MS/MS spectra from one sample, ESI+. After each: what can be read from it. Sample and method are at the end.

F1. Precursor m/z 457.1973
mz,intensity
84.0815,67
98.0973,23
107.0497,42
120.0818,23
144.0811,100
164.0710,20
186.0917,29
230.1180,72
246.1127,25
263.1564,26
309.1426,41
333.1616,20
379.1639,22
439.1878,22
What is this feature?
C24H29N2O7+; most likely C24H28N2O7 as [M+H]+. No structure assigned. RT = 6.8 min.
Fragment ions: 84.0815 = C5H10N+; 98.0973 = C6H12N+; 107.0497 = C7H7O+; 120.0818 = C8H10N+; 144.0811 = C10H10N+; 164.0710 = C9H10NO2+; 186.0917 = C12H12NO+; 230.1180 = C14H16NO2+; 246.1127 = C14H16NO3+; 333.1616 = C21H21N2O2+; 379.1639 = C19H25NO7+•; 439.1878 = C24H27N2O6+ (loss of H2O)

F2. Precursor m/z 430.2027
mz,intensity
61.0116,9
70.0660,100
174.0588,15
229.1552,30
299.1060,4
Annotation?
C19H32N3O6S+; most likely C19H31N3O6S as [M+H]+. No structure assigned. RT = 6.9 min.
Fragment ions: 61.0116 = C2H5S+; 70.0660 = C4H8N+; 174.0588 = C7H12NO2S+; 229.1552 = C11H21N2O3+

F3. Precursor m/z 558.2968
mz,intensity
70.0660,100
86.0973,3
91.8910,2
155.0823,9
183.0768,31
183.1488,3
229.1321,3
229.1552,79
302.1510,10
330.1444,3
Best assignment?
C28H40N5O7+; most likely C28H39N5O7 as [M+H]+. No structure assigned. RT = 6.9 min.
Fragment ions: 70.0660 = C4H8N+; 155.0823 = C7H11N2O2+; 183.0768 = C8H11N2O3+; 229.1552 = C11H21N2O3+; 302.1510 = C16H20N3O3+

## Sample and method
Species: Bacteroides thetaiotaomicron
Instrument: Q Exactive
Preparation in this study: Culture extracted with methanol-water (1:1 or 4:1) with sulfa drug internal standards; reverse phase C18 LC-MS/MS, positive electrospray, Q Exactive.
Time: 24 h
Strain: VPI-5482
Method: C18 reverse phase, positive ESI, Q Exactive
Extract: methanol-water 1:1
Treatment: chemical mixture added
Title: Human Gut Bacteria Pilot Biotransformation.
Keywords: biotransformation, hamburger
Accession: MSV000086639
